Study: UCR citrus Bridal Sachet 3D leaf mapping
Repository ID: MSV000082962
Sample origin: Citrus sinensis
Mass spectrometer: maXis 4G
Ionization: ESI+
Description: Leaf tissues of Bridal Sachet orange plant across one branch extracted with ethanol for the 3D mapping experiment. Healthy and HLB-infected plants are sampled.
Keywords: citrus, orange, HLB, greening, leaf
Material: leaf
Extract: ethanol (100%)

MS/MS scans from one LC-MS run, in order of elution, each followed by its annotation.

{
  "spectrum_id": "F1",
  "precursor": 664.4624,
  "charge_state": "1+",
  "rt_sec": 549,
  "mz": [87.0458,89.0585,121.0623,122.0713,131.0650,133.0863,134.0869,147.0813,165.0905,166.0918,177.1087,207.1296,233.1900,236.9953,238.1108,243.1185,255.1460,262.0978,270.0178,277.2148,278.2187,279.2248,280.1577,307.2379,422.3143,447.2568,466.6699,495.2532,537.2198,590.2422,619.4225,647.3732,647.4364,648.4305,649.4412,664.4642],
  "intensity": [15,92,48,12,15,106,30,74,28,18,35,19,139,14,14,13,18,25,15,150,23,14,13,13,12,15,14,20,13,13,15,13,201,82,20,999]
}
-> The ion is C34H66NO11+. Estimated probability 0.99.
Annotated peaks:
- m/z 664.4642 precursor
- m/z 648.4305 C33H62NO11+ (loss of CH4)
- m/z 647.4364 C34H63O11+ (loss of NH3)
- m/z 447.2568 C22H39O9+
- m/z 307.2379 C23H31+
- m/z 277.2148 C18H29O2+
- m/z 233.1900 C16H25O+
- m/z 165.0905 C10H13O2+
- m/z 147.0813 C10H11O+
- m/z 133.0863 C6H13O3+
- m/z 89.0585 C4H9O2+

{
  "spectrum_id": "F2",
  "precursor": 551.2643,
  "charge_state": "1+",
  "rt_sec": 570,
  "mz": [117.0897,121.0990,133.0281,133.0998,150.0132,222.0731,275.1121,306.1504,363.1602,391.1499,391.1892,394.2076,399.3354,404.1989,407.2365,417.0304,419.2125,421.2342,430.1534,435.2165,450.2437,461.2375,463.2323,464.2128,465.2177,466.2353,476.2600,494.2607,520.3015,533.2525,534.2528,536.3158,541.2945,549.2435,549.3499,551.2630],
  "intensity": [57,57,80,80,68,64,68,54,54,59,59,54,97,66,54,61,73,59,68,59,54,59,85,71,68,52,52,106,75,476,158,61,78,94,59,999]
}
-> Formula only (level 4): C34H32F2N4O, [M+H]+.
Annotated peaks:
- m/z 551.2630 precursor
- m/z 533.2525 C34H31F2N4+ (loss of H2O)
- m/z 494.2607 C32H33FN3O+ (loss of C2FN)
- m/z 466.2353 C32H30F2N+ (loss of C2H3N3O)
- m/z 463.2323 C27H29F2N4O+ (loss of C7H4)
- m/z 435.2165 C28H27N4O+ (loss of C6H6F2)
- m/z 407.2365 C30H31O+ (loss of C4H2F2N4)
- m/z 404.1989 C29H26NO+ (loss of C5H7F2N3)
- m/z 394.2076 C24H26F2N3+ (loss of C10H7NO)
- m/z 391.1499 C28H20FO+ (loss of C6H13FN4)
- m/z 222.0731 C12H10F2NO+
- m/z 133.0998 C10H13+

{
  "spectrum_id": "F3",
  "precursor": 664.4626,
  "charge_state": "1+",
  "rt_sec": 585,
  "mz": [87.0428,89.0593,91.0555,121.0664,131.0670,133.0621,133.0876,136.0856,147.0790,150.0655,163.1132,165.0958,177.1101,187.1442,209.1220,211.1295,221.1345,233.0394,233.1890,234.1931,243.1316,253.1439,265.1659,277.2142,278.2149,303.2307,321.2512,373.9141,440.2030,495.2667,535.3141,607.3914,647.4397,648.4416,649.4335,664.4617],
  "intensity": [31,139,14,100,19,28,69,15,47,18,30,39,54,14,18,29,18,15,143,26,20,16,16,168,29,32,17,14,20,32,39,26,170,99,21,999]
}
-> The ion is C34H66NO11+. Estimated probability 0.99.
Annotated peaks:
- m/z 664.4617 precursor
- m/z 647.4397 C34H63O11+ (loss of NH3)
- m/z 535.3141 C26H47O11+ (loss of C8H19N)
- m/z 303.2307 C20H31O2+
- m/z 277.2142 C18H29O2+
- m/z 253.1439 C14H21O4+
- m/z 233.1890 C16H25O+
- m/z 177.1101 C8H17O4+
- m/z 147.0790 C10H11O+
- m/z 91.0555 C7H7+
- m/z 89.0593 C4H9O2+
- m/z 87.0428 C4H7O2+
